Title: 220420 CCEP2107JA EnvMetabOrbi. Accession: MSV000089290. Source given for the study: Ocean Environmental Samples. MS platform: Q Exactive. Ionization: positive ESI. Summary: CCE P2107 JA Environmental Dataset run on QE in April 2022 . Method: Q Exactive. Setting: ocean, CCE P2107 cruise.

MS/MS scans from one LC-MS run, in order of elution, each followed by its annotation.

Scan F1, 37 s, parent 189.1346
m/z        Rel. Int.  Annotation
112.0870   0.092      C5H10N3+
130.0863   1.000      C6H12NO2+
157.1086   0.043      C6H13N4O+
172.1081   0.323      C7H14N3O2+
189.1347   0.873      precursor
Assignment: Ion C7H17N4O2+, likely [M+H]+ of C7H16N4O2; structure open. Class: Carboxylic acids and derivatives.
Structure candidates for C7H16N4O2 [M+H]+, most likely first: 0.29 Arginine methyl ester, COC(=O)C(N)CCCN=C(N)N | 0.71 not listed

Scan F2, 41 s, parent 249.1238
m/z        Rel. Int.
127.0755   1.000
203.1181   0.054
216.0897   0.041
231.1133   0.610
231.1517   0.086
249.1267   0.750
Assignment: No annotation.

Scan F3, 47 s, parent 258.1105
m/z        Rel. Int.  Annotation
86.0966    0.054      C5H12N+
104.1071   1.000      C5H14NO+
124.9999   0.088      C2H6O4P+
142.9389   0.077
184.0737   0.070      C5H15NO4P+
217.0680   0.041
258.1126   0.153      precursor
Assignment: The ion is C8H21NO6P+.

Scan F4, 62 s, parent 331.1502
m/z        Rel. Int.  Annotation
84.0809    0.044      C5H10N+
100.1122   0.065      C6H14N+
110.0602   0.023      C6H8NO+
124.0762   0.021      C7H10NO+
129.1024   0.191      C6H13N2O+
136.0755   0.019      C8H10NO+
152.0704   0.022      C8H10NO2+
164.0709   0.022      C9H10NO2+
168.0656   0.032      C8H10NO3+
196.0605   0.018      C9H10NO4+
200.1404   0.022
209.0926   0.034      C10H13N2O3+
213.1245   0.021      C10H17N2O3+
225.0875   0.019      C10H13N2O4+
235.1088   0.023      C12H15N2O3+
256.1058   0.193      C11H16N2O5+•
257.1134   0.141      C11H17N2O5+
271.1298   0.019      C12H19N2O5+
272.1368   0.023
284.1003   0.032      C12H16N2O6+•
285.1089   0.079      C12H17N2O6+
295.1293   0.032      C14H19N2O5+
296.0781   0.033
313.1470   0.039
314.0879   0.038
314.1235   0.026      C14H20NO7+
316.1271   0.274      C13H20N2O7+•
331.1521   1.000      precursor
Assignment: Ion C14H23N2O7+, likely [M+H]+ of C14H22N2O7; structure open. Class: Carboxylic acids and derivatives.

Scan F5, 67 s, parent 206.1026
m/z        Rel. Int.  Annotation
84.0446    0.079      C4H6NO+
86.0603    0.085      C4H8NO+
88.0759    0.134      C4H10NO+
96.0445    0.071      C5H6NO+
97.0286    0.227      C5H5O2+
97.0649    0.072      C6H9O+
98.0602    0.099      C5H8NO+
99.0442    0.063      C5H7O2+
100.0758   0.043      C5H10NO+
102.0550   0.073      C4H8NO2+
110.0604   0.050      C6H8NO+
111.0442   0.048      C6H7O2+
112.0758   0.070      C6H10NO+
113.0598   0.090      C6H9O2+
114.0551   0.758      C5H8NO2+
118.0864   0.076      C5H12NO2+
126.0551   0.153      C6H8NO2+
128.0707   0.061      C6H10NO2+
132.0656   0.040      C5H10NO3+
132.1020   0.108      C6H14NO2+
142.0866   0.072      C7H12NO2+
146.0814   0.056      C6H12NO3+
156.0657   1.000      C7H10NO3+
156.1012   0.052
174.0766   0.134      C7H12NO4+
174.1127   0.254
Assignment: Ion C8H16NO5+, likely [M+H]+ of C8H15NO5; structure open.

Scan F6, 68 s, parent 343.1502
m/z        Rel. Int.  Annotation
85.0286    0.018      C4H5O2+
97.0283    0.018      C5H5O2+
100.1120   0.039      C6H14N+
138.0549   0.022      C7H8NO2+
147.0813   0.018      C10H11O+
166.0863   0.016      C9H12NO2+
173.0947   0.016
236.0922   0.026      C12H14NO4+
237.0877   0.020      C11H13N2O4+
253.1182   0.035      C12H17N2O4+
255.0979   0.058      C11H15N2O5+
279.0957   0.028
280.0822   0.026      C13H14NO6+
281.1157   0.019
282.1220   0.053      C13H18N2O5+•
283.1279   0.063
297.1081   0.110      C13H17N2O6+
297.1449   0.103      C14H21N2O5+
298.1353   0.018
307.0891   0.018
308.0775   0.041
310.1171   0.068      C14H18N2O6+•
325.1080   0.050
325.1412   0.031
326.0905   0.051
326.1212   0.055
328.1266   0.068      C14H20N2O7+•
343.1510   1.000      precursor
Assignment: Ion C15H23N2O7+, likely [M+H]+ of C15H22N2O7; structure open. Class: Carboxylic acids and derivatives.

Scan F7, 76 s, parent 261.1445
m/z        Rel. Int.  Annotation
82.0655    0.089      C5H8N+
83.0493    0.065      C5H7O+
84.0446    0.130      C4H6NO+
86.0603    0.148      C4H8NO+
98.0601    0.146      C5H8NO+
109.0762   0.048      C6H9N2+
110.0602   0.489      C6H8NO+
111.0442   0.149      C6H7O2+
114.0550   0.065      C5H8NO2+
125.0711   0.684      C6H9N2O+
126.0553   0.136      C6H8NO2+
127.0865   0.096      C6H11N2O+
128.0707   0.836      C6H10NO2+
140.0708   0.130      C7H10NO2+
149.0709   0.126      C8H9N2O+
151.0863   0.143      C8H11N2O+
152.0706   0.240      C8H10NO2+
167.0816   0.208      C8H11N2O2+
169.0973   1.000      C8H13N2O2+
170.0813   0.821      C8H12NO3+
172.0428   0.209
187.1083   0.083      C8H15N2O3+
201.1243   0.098      C9H17N2O3+
211.1080   0.361      C10H15N2O3+
219.1342   0.130      C9H19N2O4+
229.1186   0.576      C10H17N2O4+
243.1105   0.048
243.1304   0.084
Assignment: Ion C11H21N2O5+, likely [M+H]+ of C11H20N2O5; structure open.

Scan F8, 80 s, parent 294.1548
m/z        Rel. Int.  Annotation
83.0494    0.229      C5H7O+
84.0445    0.181      C4H6NO+
85.0286    0.209      C4H5O2+
98.0600    0.164      C5H8NO+
99.0442    0.146      C5H7O2+
110.0603   0.180      C6H8NO+
111.0443   0.361      C6H7O2+
124.0759   0.147      C7H10NO+
126.0550   0.280      C6H8NO2+
128.0706   0.190      C6H10NO2+
129.0545   0.154      C6H9O3+
134.0810   0.269      C5H12NO3+
138.0553   0.138      C7H8NO2+
140.0709   0.183      C7H10NO2+
144.0658   0.472      C6H10NO3+
156.0658   0.143      C7H10NO3+
160.0968   0.144      C7H14NO3+
166.0864   0.139      C9H12NO2+
170.0816   0.164
184.0975   0.199      C9H14NO3+
194.0816   0.148      C10H12NO3+
196.0609   0.864      C9H10NO4+
244.1183   0.390      C11H18NO5+
249.1246   0.169
250.1264   0.164
262.1292   1.000      C11H20NO6+
276.1214   0.272
277.1182   0.222
Assignment: Ion C12H24NO7+, likely [M+H]+ of C12H23NO7; structure open. Class: Organooxygen compounds.

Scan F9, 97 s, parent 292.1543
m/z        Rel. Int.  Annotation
83.0495    0.012      C5H7O+
84.0446    0.013      C4H6NO+
95.0490    0.012      C6H7O+
98.0601    0.014      C5H8NO+
109.0649   0.013      C7H9O+
110.0602   0.015      C6H8NO+
111.0442   0.016      C6H7O2+
115.0392   0.014      C5H7O3+
116.0706   0.016      C5H10NO2+
124.0761   0.011      C7H10NO+
128.0704   0.014      C6H10NO2+
138.0553   0.013      C7H8NO2+
140.0708   0.013      C7H10NO2+
153.0547   0.011      C8H9O3+
167.0821   0.012
180.1019   0.011      C10H14NO2+
211.0602   0.012
214.0863   0.011      C13H12NO2+
232.1349   0.013
239.0915   0.023
246.1498   0.013      C15H20NO2+
248.1295   0.012
257.1013   0.025
274.1078   0.011
274.1448   0.032      C16H20NO3+
274.1783   0.011
275.1039   0.017
292.1555   1.000      precursor
Assignment: The ion is C16H22NO4+.

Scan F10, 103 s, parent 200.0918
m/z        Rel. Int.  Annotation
84.0447    0.163      C4H6NO+
85.0650    0.074      C5H9O+
88.0760    0.111      C4H10NO+
96.0444    0.085      C5H6NO+
98.0602    0.367      C5H8NO+
99.0440    0.086      C5H7O2+
108.0447   0.220      C6H6NO+
109.0286   0.080      C6H5O2+
111.0441   0.124      C6H7O2+
112.0759   0.223      C6H10NO+
113.0596   0.163      C6H9O2+
122.0600   0.100      C7H8NO+
123.0441   0.070      C7H7O2+
126.0551   0.886      C6H8NO2+
128.9510   0.117
129.0553   0.095      C6H9O3+
130.0864   0.074      C6H12NO2+
138.0551   0.134      C7H8NO2+
140.0707   0.852      C7H10NO2+
140.1069   0.101
141.0547   0.254      C7H9O3+
150.0551   0.076      C8H8NO2+
154.0863   0.222      C8H12NO2+
158.0815   1.000      C7H12NO3+
168.0657   0.276      C8H10NO3+
182.0813   0.433      C9H12NO3+
182.1164   0.116
200.0933   0.347      precursor
Assignment: The ion is C9H14NO4+.

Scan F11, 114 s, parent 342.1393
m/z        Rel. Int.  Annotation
83.0494    0.057      C5H7O+
85.0286    0.194      C4H5O2+
87.0443    0.192      C4H7O2+
96.0447    0.043
97.0286    0.636      C5H5O2+
99.0442    0.074      C5H7O2+
101.0599   0.050      C5H9O2+
111.0442   0.061      C6H7O2+
113.0598   0.048      C6H9O2+
115.0391   1.000      C5H7O3+
127.0395   0.062      C6H7O3+
129.0546   0.050      C6H9O3+
131.0703   0.047      C6H11O3+
143.0341   0.248      C6H7O4+
175.0604   0.604      C7H11O5+
187.0602   0.065      C8H11O5+
211.0594   0.050      C10H11O5+
229.0705   0.050      C10H13O6+
278.1031   0.052
289.0916   0.367      C12H17O8+
297.1459   0.066
306.0982   0.053
307.0861   0.056
307.1298   0.076
324.1088   0.140
324.1464   0.051
325.0990   0.103
325.1363   0.144
Assignment: Ion C12H24NO10+, likely [M+NH4]+ of C12H20O10; structure open. Class: Organooxygen compounds.

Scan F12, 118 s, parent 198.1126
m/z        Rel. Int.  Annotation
120.0446   0.040      C7H6NO+
123.0680   0.053
151.0630   0.149      C8H9NO2+•
166.0865   1.000      C9H12NO2+
198.1135   0.118      precursor
Assignment: The ion is C10H16NO3+.

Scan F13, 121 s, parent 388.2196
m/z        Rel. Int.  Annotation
83.0606    0.390      C4H7N2+
84.0447    0.988      C4H6NO+
86.0966    0.445      C5H12N+
101.0711   0.218      C4H9N2O+
128.0820   0.496      C5H10N3O+
129.0660   0.961      C5H9N2O2+
132.1022   0.420      C6H14NO2+
146.0928   0.157      C5H12N3O2+
197.1287   0.254      C10H17N2O2+
211.1195   0.417      C9H15N4O2+
212.1035   0.286      C9H14N3O3+
239.1143   0.525      C10H15N4O3+
240.0984   1.000      C10H14N3O4+
242.1502   0.144      C11H20N3O3+
243.1348   0.277      C11H19N2O4+
257.1246   0.230      C10H17N4O4+
289.1073   0.204
307.0816   0.253
307.1181   0.227
317.1021   0.168
325.0932   0.210
335.0762   0.251
335.1133   0.320
353.0872   0.409
353.1246   0.375
370.2099   0.735      C16H28N5O5+
371.0941   0.226
388.2169   0.307      precursor
Assignment: Ion C16H30N5O6+, likely [M+H]+ of C16H29N5O6; structure open.
Structure candidates for C16H29N5O6 [M+H]+, most likely first: 0.28 Gln-Gln-Leu, CC(C)CC(NC(=O)C(CCC(N)=O)NC(=O)C(N)CCC(N)=O)C(=O)O | 0.15 Gln-Gln-Ile, CCC(C)C(NC(=O)C(CCC(N)=O)NC(=O)C(N)CCC(N)=O)C(=O)O | 0.57 not listed

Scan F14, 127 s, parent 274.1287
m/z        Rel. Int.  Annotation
84.0447    0.244      C4H6NO+
86.0967    0.150      C5H12N+
88.0759    1.000      C4H10NO+
95.0493    0.109      C6H7O+
98.0601    0.095      C5H8NO+
125.0598   0.079      C7H9O2+
139.0390   0.162      C7H7O3+
140.0711   0.082      C7H10NO2+
144.0660   0.112      C6H10NO3+
151.0392   0.258
161.0930   0.154
167.0347   0.213
179.0700   0.201      C10H11O3+
181.0500   0.075      C9H9O4+
183.0655   0.453      C9H11O4+
193.0862   0.170      C11H13O3+
197.0807   0.093      C10H13O4+
206.0811   0.190      C11H12NO3+
210.0763   0.085      C10H12NO4+
214.1073   0.130      C10H16NO4+
221.0814   0.175      C12H13O4+
221.1173   0.114
224.0926   0.176      C11H14NO4+
239.0911   0.270      C12H15O5+
239.1286   0.087
242.1017   0.104      C11H16NO5+
256.1168   0.603
257.1019   0.177      C12H17O6+
Assignment: The ion is C12H20NO6+.

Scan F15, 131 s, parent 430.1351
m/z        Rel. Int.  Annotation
85.0285    0.195      C4H5O2+
97.0285    0.190      C5H5O2+
99.0442    0.232      C5H7O2+
111.0442   0.258      C6H7O2+
127.0389   0.253      C6H7O3+
141.0549   0.284      C7H9O3+
155.0338   0.291      C7H7O4+
169.0493   0.234      C8H9O4+
215.1071   0.193      C14H15O2+
259.0971   0.252      C15H15O4+
285.1125   0.282      C17H17O4+
287.1287   0.196      C17H19O4+
303.0866   0.295      C16H15O6+
303.1234   0.221      C17H19O5+
313.1075   0.343
321.0973   0.265      C16H17O7+
331.0816   0.399      C17H15O7+
331.1183   0.361
349.0924   0.635      C17H17O8+
349.1295   0.334
359.0759   0.218      C18H15O8+
359.1136   0.365
367.1014   0.454
377.0866   0.591      C18H17O9+
377.1236   0.655
395.0978   1.000      C18H19O10+
395.1360   0.615
413.1013   0.459
Assignment: Ion C18H24NO11+, likely [M+NH4]+ of C18H20O11; structure open.

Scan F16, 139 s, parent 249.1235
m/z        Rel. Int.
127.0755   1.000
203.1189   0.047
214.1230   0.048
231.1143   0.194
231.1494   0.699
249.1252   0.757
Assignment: Unassigned.

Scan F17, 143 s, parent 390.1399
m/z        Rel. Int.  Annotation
175.0753   0.177      C11H11O2+
189.0913   0.182      C12H13O2+
201.0905   0.193      C13H13O2+
203.0695   0.186
205.0854   0.172      C12H13O3+
217.0860   0.191      C13H13O3+
219.1005   0.215
245.0810   0.216      C14H13O4+
247.0968   0.234      C14H15O4+
249.0770   0.179      C13H13O5+
263.0916   0.279      C14H15O5+
273.0776   0.192
273.1110   0.211
277.0710   0.179      C14H13O6+
281.1019   0.218      C14H17O6+
291.0868   0.578      C15H15O6+
291.1227   0.240
309.0968   0.776      C15H17O7+
309.1338   0.251
319.0816   0.313      C16H15O7+
319.1178   0.251
327.1079   0.333      C15H19O8+
337.0919   0.948      C16H17O8+
337.1287   0.418
355.1023   1.000      C16H19O9+
355.1395   0.253
373.1079   0.295
390.1447   0.496
Assignment: Ion C16H24NO10+, likely [M+NH4]+ of C16H20O10; structure open.

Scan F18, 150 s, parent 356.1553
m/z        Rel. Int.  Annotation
81.0338    0.097      C5H5O+
85.0286    0.277      C4H5O2+
87.0442    0.075      C4H7O2+
97.0286    0.122      C5H5O2+
99.0442    0.150      C5H7O2+
109.0286   0.188      C6H5O2+
111.0442   0.099      C6H7O2+
115.0391   0.065      C5H7O3+
117.0548   1.000      C5H9O3+
127.0391   0.537      C6H7O3+
133.0497   0.164      C5H9O4+
135.0653   0.343      C5H11O4+
140.1073   0.071
145.0498   0.184      C6H9O4+
169.0499   0.079      C8H9O4+
187.0604   0.572      C8H11O5+
205.0708   0.540      C8H13O6+
239.0549   0.082      C11H11O6+
275.0928   0.074
293.1066   0.078
303.0859   0.068
303.1255   0.062
320.1145   0.078
321.1006   0.159
321.1349   0.094
338.1253   0.113
339.1138   0.216
339.1505   0.086
Assignment: Ion C13H26NO10+, likely [M+NH4]+ of C13H22O10; structure open. Class: Glycerolipids.

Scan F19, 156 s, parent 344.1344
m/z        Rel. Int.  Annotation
89.0599    0.426      C4H9O2+
102.0550   0.232
114.0914   0.195
133.0861   0.276
173.0960   0.173      C12H13O+
175.0751   0.159      C11H11O2+
189.0908   0.168      C12H13O2+
201.0910   0.149      C13H13O2+
203.0704   0.194      C12H11O3+
203.1057   0.151
217.0862   0.285      C13H13O3+
219.1015   0.209      C13H15O3+
235.0962   0.193      C13H15O4+
245.0812   0.297      C14H13O4+
245.1175   0.255
263.0919   0.460      C14H15O5+
263.1274   0.187
273.1122   0.261
281.1030   0.414      C14H17O6+
291.0867   0.552      C15H15O6+
291.1232   0.468
308.1144   0.236
309.0974   1.000      C15H17O7+
309.1347   0.464
326.1242   0.283      C15H20NO7+
326.1660   0.198
327.1091   0.691
327.1458   0.285
Assignment: The ion is C15H22NO8+.

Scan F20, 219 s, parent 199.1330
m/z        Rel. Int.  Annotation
81.0701    0.044      C6H9+
93.0700    0.309      C7H9+
107.0857   0.068      C8H11+
109.0649   0.063      C7H9O+
119.0857   0.114      C9H11+
121.1013   0.413
123.0805   0.313      C8H11O+
135.1169   0.068      C10H15+
139.0755   0.162      C8H11O2+
145.1013   0.309
163.1119   1.000      C11H15O+
181.1224   0.815      C11H17O2+
199.1331   0.076      precursor
Assignment: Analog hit: gamma-Decalactone | CCCCCCC1CCC(=O)O1 | [M+H]+ | delta +27.9949 | +CO. So [M+H]+ of C11H18O3. Treat the relationship as a lead only.

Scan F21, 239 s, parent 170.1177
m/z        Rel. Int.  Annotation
79.0545    0.435      C6H7+
81.0701    0.156      C6H9+
83.0858    0.553      C6H11+
86.0602    0.122      C4H8NO+
93.0700    0.198      C7H9+
97.1013    1.000      C7H13+
100.0758   0.056      C5H10NO+
100.1122   0.139      C6H14N+
107.0857   0.934      C8H11+
109.1013   0.096      C8H13+
111.0806   0.056      C7H11O+
117.0700   0.046      C9H9+
124.1123   0.475      C8H14N+
125.0963   0.922      C8H13O+
135.0806   0.416      C9H11O+
142.1228   0.326      C8H16NO+
152.0167   0.266
152.1071   0.210      C9H14NO+
153.0912   0.173      C9H13O2+
170.1178   0.764      precursor
Assignment: The ion is C9H16NO2+.
Structure candidates for C9H17NO3 [M+H-H2O]+, most likely first: 0.10 9-amino-9-oxononanoic acid, NC(=O)CCCCCCCC(=O)O | 0.90 not listed

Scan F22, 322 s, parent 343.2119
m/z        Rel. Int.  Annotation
93.0700    0.359      C7H9+
107.0857   0.644      C8H11+
119.0857   0.433      C9H11+
121.1013   0.377      C9H13+
139.0755   0.774      C8H11O2+
149.0964   0.767      C10H13O+
159.1170   0.608      C12H15+
161.0963   0.407      C11H13O+
165.0912   0.459      C10H13O2+
179.1069   1.000      C11H15O2+
187.1120   0.519      C13H15O+
195.1381   0.527      C12H19O2+
203.1433   0.432
205.1225   0.971
217.1591   0.643      C15H21O+
221.1539   0.784      C14H21O2+
231.1384   0.349      C15H19O2+
233.1174   0.560
243.1748   0.372      C17H23O+
245.1540   0.450      C16H21O2+
249.1489   0.379      C15H21O3+
251.1282   0.773
261.1854   0.670      C17H25O2+
263.1645   0.467      C16H23O3+
267.1596   0.414      C15H23O4+
271.1697   0.393      C18H23O2+
289.1799   0.665      C18H25O3+
307.1902   0.591      C18H27O4+
Assignment: Ion C18H31O6+, likely [M+H]+ of C18H30O6; structure open.
